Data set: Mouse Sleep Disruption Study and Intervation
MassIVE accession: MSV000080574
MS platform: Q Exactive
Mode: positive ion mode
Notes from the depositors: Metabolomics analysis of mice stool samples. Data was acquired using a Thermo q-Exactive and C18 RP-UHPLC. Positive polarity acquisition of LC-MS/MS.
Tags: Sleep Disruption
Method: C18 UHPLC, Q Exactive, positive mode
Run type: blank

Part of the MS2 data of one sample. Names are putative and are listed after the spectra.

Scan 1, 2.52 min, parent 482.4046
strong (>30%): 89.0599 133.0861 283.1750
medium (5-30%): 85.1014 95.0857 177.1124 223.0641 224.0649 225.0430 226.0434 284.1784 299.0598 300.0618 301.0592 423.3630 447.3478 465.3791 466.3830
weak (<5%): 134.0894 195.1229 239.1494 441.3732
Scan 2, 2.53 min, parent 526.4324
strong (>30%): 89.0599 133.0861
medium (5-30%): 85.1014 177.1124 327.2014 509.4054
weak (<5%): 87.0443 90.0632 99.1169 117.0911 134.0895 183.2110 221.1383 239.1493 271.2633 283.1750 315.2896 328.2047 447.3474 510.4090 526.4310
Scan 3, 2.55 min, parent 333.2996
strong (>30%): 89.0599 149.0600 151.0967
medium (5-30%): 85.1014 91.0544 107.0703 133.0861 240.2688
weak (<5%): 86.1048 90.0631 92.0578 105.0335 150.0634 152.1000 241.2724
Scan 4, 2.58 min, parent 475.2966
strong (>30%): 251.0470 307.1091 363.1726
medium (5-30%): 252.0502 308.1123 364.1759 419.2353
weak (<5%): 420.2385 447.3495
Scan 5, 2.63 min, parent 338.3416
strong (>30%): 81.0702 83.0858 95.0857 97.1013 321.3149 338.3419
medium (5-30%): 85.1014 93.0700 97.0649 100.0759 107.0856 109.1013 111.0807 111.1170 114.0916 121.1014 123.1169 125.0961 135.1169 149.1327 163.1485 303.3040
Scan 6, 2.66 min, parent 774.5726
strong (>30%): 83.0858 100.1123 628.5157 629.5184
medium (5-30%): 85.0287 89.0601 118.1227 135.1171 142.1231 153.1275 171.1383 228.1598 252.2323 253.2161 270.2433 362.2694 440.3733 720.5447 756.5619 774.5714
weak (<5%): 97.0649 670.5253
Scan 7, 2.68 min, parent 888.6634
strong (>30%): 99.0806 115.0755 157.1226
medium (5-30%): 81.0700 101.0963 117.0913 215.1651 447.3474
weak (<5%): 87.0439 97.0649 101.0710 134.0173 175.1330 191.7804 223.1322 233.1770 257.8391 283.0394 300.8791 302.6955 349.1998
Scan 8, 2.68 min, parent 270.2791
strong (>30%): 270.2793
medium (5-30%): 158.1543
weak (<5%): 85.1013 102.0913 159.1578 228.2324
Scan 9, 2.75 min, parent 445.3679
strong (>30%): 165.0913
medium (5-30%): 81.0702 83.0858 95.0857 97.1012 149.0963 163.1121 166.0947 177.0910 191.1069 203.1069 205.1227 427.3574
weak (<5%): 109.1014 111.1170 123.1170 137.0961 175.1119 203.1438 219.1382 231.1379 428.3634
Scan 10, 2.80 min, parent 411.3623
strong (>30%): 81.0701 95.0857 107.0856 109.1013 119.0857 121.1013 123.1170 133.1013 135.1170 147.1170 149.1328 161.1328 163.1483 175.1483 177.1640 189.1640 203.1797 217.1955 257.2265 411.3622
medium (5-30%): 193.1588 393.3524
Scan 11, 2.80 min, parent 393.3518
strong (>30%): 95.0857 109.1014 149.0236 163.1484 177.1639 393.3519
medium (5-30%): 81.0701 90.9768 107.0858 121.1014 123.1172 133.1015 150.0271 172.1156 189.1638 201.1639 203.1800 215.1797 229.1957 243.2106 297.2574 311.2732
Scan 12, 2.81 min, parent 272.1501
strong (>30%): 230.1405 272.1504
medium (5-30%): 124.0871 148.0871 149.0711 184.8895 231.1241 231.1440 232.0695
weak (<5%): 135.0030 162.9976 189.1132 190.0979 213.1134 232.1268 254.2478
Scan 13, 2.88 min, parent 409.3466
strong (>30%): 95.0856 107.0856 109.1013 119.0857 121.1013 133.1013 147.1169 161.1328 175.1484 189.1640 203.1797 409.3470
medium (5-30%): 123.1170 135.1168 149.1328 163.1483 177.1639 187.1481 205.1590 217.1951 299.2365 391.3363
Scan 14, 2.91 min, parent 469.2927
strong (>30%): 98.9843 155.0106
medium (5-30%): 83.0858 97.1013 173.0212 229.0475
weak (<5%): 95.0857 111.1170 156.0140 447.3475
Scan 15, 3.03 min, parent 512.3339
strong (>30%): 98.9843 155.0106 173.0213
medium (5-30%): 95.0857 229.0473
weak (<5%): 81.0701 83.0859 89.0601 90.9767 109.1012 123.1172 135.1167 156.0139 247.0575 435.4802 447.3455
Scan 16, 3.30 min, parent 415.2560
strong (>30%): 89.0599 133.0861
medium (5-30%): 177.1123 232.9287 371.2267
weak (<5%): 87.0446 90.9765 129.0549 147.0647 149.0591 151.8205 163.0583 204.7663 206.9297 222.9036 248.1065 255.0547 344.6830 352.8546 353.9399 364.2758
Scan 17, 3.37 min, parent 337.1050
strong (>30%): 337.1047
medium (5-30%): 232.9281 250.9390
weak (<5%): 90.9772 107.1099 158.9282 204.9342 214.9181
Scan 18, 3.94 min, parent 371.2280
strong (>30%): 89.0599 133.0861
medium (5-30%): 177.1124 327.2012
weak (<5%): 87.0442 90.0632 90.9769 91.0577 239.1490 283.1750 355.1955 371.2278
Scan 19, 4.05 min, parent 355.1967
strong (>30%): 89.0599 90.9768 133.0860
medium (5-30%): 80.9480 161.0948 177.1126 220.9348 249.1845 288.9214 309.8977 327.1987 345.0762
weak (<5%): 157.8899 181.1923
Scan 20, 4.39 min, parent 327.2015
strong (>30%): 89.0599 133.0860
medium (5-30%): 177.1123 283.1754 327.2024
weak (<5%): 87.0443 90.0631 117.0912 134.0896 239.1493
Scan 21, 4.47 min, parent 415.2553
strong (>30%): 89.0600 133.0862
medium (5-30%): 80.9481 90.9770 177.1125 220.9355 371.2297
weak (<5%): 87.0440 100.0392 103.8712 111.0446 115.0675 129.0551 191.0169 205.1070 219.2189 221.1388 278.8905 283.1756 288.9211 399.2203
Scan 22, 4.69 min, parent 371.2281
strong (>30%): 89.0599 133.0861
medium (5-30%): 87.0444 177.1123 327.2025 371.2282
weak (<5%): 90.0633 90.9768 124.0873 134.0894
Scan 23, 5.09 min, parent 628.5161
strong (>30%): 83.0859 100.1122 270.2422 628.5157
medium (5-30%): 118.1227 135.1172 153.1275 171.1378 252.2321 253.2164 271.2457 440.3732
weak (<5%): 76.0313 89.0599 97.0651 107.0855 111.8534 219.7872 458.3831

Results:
1 (482.4046): C25H56NO7+; most likely C25H52O7 as [M+NH4]+. No structure assigned. Estimated probability 0.95.
Peak formulas, by exact mass: 465.3791 = C25H53O7+ (loss of NH3) | 283.1750 = C12H27O7+ (loss of C13H29N) | 239.1494 = C10H23O6+ | 195.1229 = C8H19O5+ | 95.0857 = C7H11+ | 85.1014 = C6H13+
Candidates for C25H52O7 [M+NH4]+, with the chance of each: CCCCCCCCCCCCCOCCOCCOCCOCCOCCOCCO: 0.30 | CC(C)CCCCCCCCCCOCCOCCOCCOCCOCCOCCO: 0.12 | none of these: 0.58
2 (526.4324): C27H60NO8+; most likely C27H56O8 as [M+NH4]+. No structure assigned. Class: Organooxygen compounds. Estimated probability 0.97.
Peak formulas, by exact mass: 526.4310 = C27H60NO8+ (precursor) | 509.4054 = C27H57O8+ (loss of NH3) | 327.2014 = C14H31O8+ (loss of C13H29N) | 283.1750 = C12H27O7+ | 239.1493 = C10H23O6+ | 85.1014 = C6H13+
Candidates for C27H56O8 [M+NH4]+, with the chance of each: CCCCCCCCCCCCCOCCOCCOCCOCCOCCOCCOCCO: 0.19 | CCCCCCCCCCCC(C)OCCOCCOCCOCCOCCOCCOCCO (in silico): 0.10 | none of these: 0.71
3 (333.2996): Composition C19H41O4+; not identified further. Class: Organooxygen compounds.
Peak formulas, by exact mass: 151.0967 = C6H15O4+ (loss of C13H26) | 107.0703 = C4H11O3+ | 91.0544 = C7H7+ | 85.1014 = C6H13+
4 (475.2966): C28H44O4P+; most likely C28H43O4P as [M+H]+. No structure assigned. Class: Organic phosphoric acids and derivatives. Estimated probability 0.90.
Peak formulas, by exact mass: 419.2353 = C24H36O4P+ (loss of C4H8) | 363.1726 = C20H28O4P+ (loss of C8H16) | 307.1091 = C16H20O4P+ (loss of C12H24) | 251.0470 = C12H12O4P+
Candidates for C28H43O4P [M+H]+, with the chance of each: bis(2,4-ditert-butylphenyl) hydrogen phosphate, CC(C)(C)c1ccc(OP(=O)(O)Oc2ccc(C(C)(C)C)cc2C(C)(C)C)c(C(C)(C)C)c1: 0.30 | bis(2,6-ditert-butylphenyl) hydrogen phosphate, CC(C)(C)c1cccc(C(C)(C)C)c1OP(=O)(O)Oc1c(C(C)(C)C)cccc1C(C)(C)C: 0.07 | CC(C)(C)CC(C)(C)c1ccc(OP(=O)(O)Oc2ccc(C(C)(C)CC(C)(C)C)cc2)cc1: 0.04 | bis(3,5-ditert-butylphenyl) hydrogen phosphate, CC(C)(C)c1cc(OP(=O)(O)Oc2cc(C(C)(C)C)cc(C(C)(C)C)c2)cc(C(C)(C)C)c1: 0.03 | none of these: 0.56
5 (338.3416): Composition C22H44NO+; not identified further. Estimated probability 1.00.
Peak formulas, by exact mass: 338.3419 = C22H44NO+ (precursor) | 321.3149 = C22H41O+ (loss of NH3) | 303.3040 = C22H39+ (loss of H2O + NH3) | 163.1485 = C12H19+ (loss of C10H25NO) | 149.1327 = C11H17+ (loss of C11H27NO) | 135.1169 = C10H15+ | 125.0961 = C8H13O+ | 123.1169 = C9H15+ | 121.1014 = C9H13+ | 114.0916 = C6H12NO+ | 111.1170 = C8H15+ | 111.0807 = C7H11O+ | 109.1013 = C8H13+ | 107.0856 = C8H11+ | 100.0759 = C5H10NO+ | 97.1013 = C7H13+ | 97.0649 = C6H9O+ | 95.0857 = C7H11+ | 93.0700 = C7H9+ | 85.1014 = C6H13+ | 83.0858 = C6H11+ | 81.0702 = C6H9+
6 (774.5726): C42H80NO11+; most likely C42H79NO11 as [M+H]+. No structure assigned. Class: Fatty Acyls. Estimated probability 0.90.
Peak formulas, by exact mass: 774.5714 = C42H80NO11+ (precursor) | 756.5619 = C42H78NO10+ (loss of H2O) | 720.5447 = C42H74NO8+ (loss of 3 H2O) | 670.5253 = C38H72NO8+ (loss of C4H8O3) | 628.5157 = C36H70NO7+ (loss of C6H10O4) | 440.3733 = C26H50NO4+ | 362.2694 = C22H36NO3+ | 270.2433 = C16H32NO2+ | 253.2161 = C16H29O2+ | 252.2323 = C16H30NO+ | 228.1598 = C12H22NO3+ | 171.1383 = C10H19O2+ | 153.1275 = C10H17O+ | 142.1231 = C8H16NO+ | 135.1171 = C10H15+ | 118.1227 = C6H16NO+ | 100.1123 = C6H14N+ | 97.0649 = C6H9O+ | 85.0287 = C4H5O2+ | 83.0858 = C6H11+
Candidates for C42H79NO11 [M+H]+, with the chance of each: Rhizoleucinoside, CCCCCCCC(CC(=O)NC(CO)CC(C)C)OC(=O)CC(CCCCCCC)OC(=O)CC(CCCCCCC)OC1OC(C)C(O)C(O)C1O: 0.54 | none of these: 0.46
7 (888.6634): No annotation.
8 (270.2791): C17H36NO+; most likely C17H35NO as [M+H]+. No structure assigned. Estimated probability 0.98.
Peak formulas, by exact mass: 270.2793 = C17H36NO+ (precursor) | 228.2324 = C14H30NO+ (loss of C3H6) | 158.1543 = C9H20NO+ (loss of C8H16) | 102.0913 = C5H12NO+ (loss of C12H24) | 85.1013 = C6H13+ (loss of C11H23NO)
Candidates for C17H35NO [M+H]+, with the chance of each: N-octylnonanamide, CCCCCCCCNC(=O)CCCCCCCC: 0.14 | N-(2-ethylhexyl)-3,5,5-trimethylhexanamide, CCCCC(CC)CNC(=O)CC(C)CC(C)(C)C: 0.09 | 7-methyl-N-octyloctanamide, CCCCCCCCNC(=O)CCCCCC(C)C: 0.06 | none of these: 0.71
9 (445.3679): Composition C29H49O3+; not identified further. Class: Prenol lipids.
Peak formulas, by exact mass: 427.3574 = C29H47O2+ (loss of H2O) | 205.1227 = C13H17O2+ | 203.1069 = C13H15O2+ | 191.1069 = C12H15O2+ | 177.0910 = C11H13O2+ | 165.0913 = C10H13O2+ | 163.1121 = C11H15O+ | 149.0963 = C10H13O+ | 109.1014 = C8H13+ | 97.1012 = C7H13+ | 95.0857 = C7H11+ | 83.0858 = C6H11+ | 81.0702 = C6H9+
10 (411.3623): Composition C29H47O+; not identified further.
Peak formulas, by exact mass: 411.3622 = C29H47O+ (precursor) | 393.3524 = C29H45+ (loss of H2O) | 257.2265 = C19H29+ (loss of C10H18O) | 217.1955 = C16H25+ (loss of C13H22O) | 203.1797 = C15H23+ | 193.1588 = C13H21O+ | 189.1640 = C14H21+ | 177.1640 = C13H21+ | 175.1483 = C13H19+ | 163.1483 = C12H19+ | 161.1328 = C12H17+ | 149.1328 = C11H17+ | 147.1170 = C11H15+ | 135.1170 = C10H15+ | 133.1013 = C10H13+ | 123.1170 = C9H15+ | 121.1013 = C9H13+ | 119.0857 = C9H11+ | 109.1013 = C8H13+ | 107.0856 = C8H11+ | 95.0857 = C7H11+ | 81.0701 = C6H9+
11 (393.3518): Composition C29H45+; not identified further.
Peak formulas, by exact mass: 393.3519 = C29H45+ (precursor) | 311.2732 = C23H35+ (loss of C6H10) | 297.2574 = C22H33+ (loss of C7H12) | 243.2106 = C18H27+ (loss of C11H18) | 229.1957 = C17H25+ (loss of C12H20) | 215.1797 = C16H23+ (loss of C13H22) | 203.1800 = C15H23+ (loss of C14H22) | 201.1639 = C15H21+ (loss of C14H24) | 189.1638 = C14H21+ | 177.1639 = C13H21+ | 163.1484 = C12H19+ | 133.1015 = C10H13+ | 123.1172 = C9H15+ | 121.1014 = C9H13+ | 109.1014 = C8H13+ | 107.0858 = C8H11+ | 95.0857 = C7H11+ | 81.0701 = C6H9+
12 (272.1501): Composition C14H18N5O+; not identified further. Another ion of the same compound would help confirm this. Estimated probability 0.95.
Peak formulas, by exact mass: 272.1504 = C14H18N5O+ (precursor) | 231.1241 = C12H15N4O+ (loss of C2H3N) | 230.1405 = C12H16N5+ (loss of C2H2O) | 213.1134 = C12H13N4+ (loss of C2H5NO) | 189.1132 = C10H13N4+ (loss of C4H5NO) | 149.0711 = C8H9N2O+ (loss of C6H9N3) | 148.0871 = C8H10N3+ (loss of C6H8N2O) | 124.0871 = C6H10N3+ (loss of C8H8N2O)
13 (409.3466): Level 3: related to the [M+H-H2O]+ ion of Beta-Boswellic acid, CC1CCC2(C)CCC3(C)C(=CCC4C5(C)CCC(O)C(C)(C(=O)O)C5CCC43C)C2C1C, with -CH2O (-30.0106 Da). (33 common, 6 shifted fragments) That gives C29H45O+. Treat the relationship as a lead only.
Peak formulas, by exact mass: 409.3470 = C29H45O+ (precursor) | 299.2365 = C21H31O+ (loss of C8H14) | 217.1951 = C16H25+ (loss of C13H20O) | 205.1590 = C14H21O+ | 203.1797 = C15H23+ | 189.1640 = C14H21+ | 187.1481 = C14H19+ | 177.1639 = C13H21+ | 175.1484 = C13H19+ | 163.1483 = C12H19+ | 161.1328 = C12H17+ | 149.1328 = C11H17+ | 147.1169 = C11H15+ | 135.1168 = C10H15+ | 133.1013 = C10H13+ | 123.1170 = C9H15+ | 121.1013 = C9H13+ | 119.0857 = C9H11+ | 109.1013 = C8H13+ | 107.0856 = C8H11+ | 95.0856 = C7H11+
14 (469.2927): [M+H]+ of LPG O-16:1, C22H45O8P. Estimated probability 0.92.
Peak formulas, by exact mass: 229.0475 = C6H14O7P+ | 173.0212 = C3H10O6P+ | 155.0106 = C3H8O5P+ | 98.9843 = H4O4P+ | 97.1013 = C7H13+ | 83.0858 = C6H11+
15 (512.3339): Composition C24H51NO8P+; not identified further. Another ion of the same compound would help confirm this. Estimated probability 0.91.
Peak formulas, by exact mass: 229.0473 = C6H14O7P+ | 173.0213 = C3H10O6P+ | 155.0106 = C3H8O5P+ | 98.9843 = H4O4P+ | 95.0857 = C7H11+
16 (415.2560): [M+H]+ of C18H38O10: Nonaethylene glycol, OCCOCCOCCOCCOCCOCCOCCOCCOCCO, or an isomer much like it.
Peak formulas, by exact mass: 371.2267 = C16H35O9+ (loss of C2H4O) | 177.1123 = C8H17O4+ | 133.0861 = C6H13O3+ | 129.0549 = C6H9O3+ | 89.0599 = C4H9O2+ | 87.0446 = C4H7O2+
Candidates for C18H38O10 [M+H]+, with the chance of each: Nonaethylene glycol, OCCOCCOCCOCCOCCOCCOCCOCCOCCO: 0.46 | none of these: 0.54
17 (337.1050): No annotation.
18 (371.2280): [M+H]+ of C16H34O9: Octaethylene glycol, OCCOCCOCCOCCOCCOCCOCCOCCO. Class: Organooxygen compounds.
Peak formulas, by exact mass: 371.2278 = C16H35O9+ (precursor) | 327.2012 = C14H31O8+ (loss of C2H4O) | 177.1124 = C8H17O4+ (piece *CCOCCOCCOCCO) | 133.0861 = C6H13O3+ (piece *CCOCCOCCO) | 89.0599 = C4H9O2+ (piece *CCOCCO) | 87.0442 = C4H7O2+
Candidates for C16H34O9 [M+H]+, with the chance of each: Octaethylene glycol, OCCOCCOCCOCCOCCOCCOCCOCCO: 0.91 | none of these: 0.09
19 (355.1967): Not annotated.
20 (327.2015): Composition C14H31O8+; not identified further.
Peak formulas, by exact mass: 327.2024 = C14H31O8+ (precursor) | 283.1754 = C12H27O7+ (loss of C2H4O) | 177.1123 = C8H17O4+ (loss of C6H14O4) | 133.0860 = C6H13O3+ (loss of C8H18O5) | 89.0599 = C4H9O2+ | 87.0443 = C4H7O2+
21 (415.2553): Level 3: C18H38O10 | [M+H]+ | Nonaethylene glycol or isomer | OCCOCCOCCOCCOCCOCCOCCOCCOCCO.
Peak formulas, by exact mass: 371.2297 = C16H35O9+ (loss of C2H4O) | 283.1756 = C12H27O7+ (loss of C6H12O3) | 221.1388 = C10H21O5+ (loss of C8H18O5) | 177.1125 = C8H17O4+ | 133.0862 = C6H13O3+ | 89.0600 = C4H9O2+ | 87.0440 = C4H7O2+
22 (371.2281): Composition C16H35O9+; not identified further. Class: Organooxygen compounds. Estimated probability 0.99.
Peak formulas, by exact mass: 371.2282 = C16H35O9+ (precursor) | 327.2025 = C14H31O8+ (loss of C2H4O) | 177.1123 = C8H17O4+ (loss of C8H18O5) | 133.0861 = C6H13O3+ | 89.0599 = C4H9O2+ | 87.0444 = C4H7O2+
23 (628.5161): C36H70NO7+; most likely C36H69NO7 as [M+H]+. No structure assigned.
Peak formulas, by exact mass: 628.5157 = C36H70NO7+ (precursor) | 440.3732 = C26H50NO4+ (loss of C10H20O3) | 270.2422 = C16H32NO2+ | 253.2164 = C16H29O2+ | 252.2321 = C16H30NO+ | 171.1378 = C10H19O2+ | 153.1275 = C10H17O+ | 135.1172 = C10H15+ | 118.1227 = C6H16NO+ | 100.1122 = C6H14N+ | 97.0651 = C6H9O+ | 83.0859 = C6H11+
Candidates for C36H69NO7 [M+H]+, with the chance of each: CCCCCCCC(O)CC(=O)OC(CCCCCCC)CC(=O)OC(CCCCCCC)CC(=O)NC(CO)CC(C)C (in silico): 0.16 | none of these: 0.84
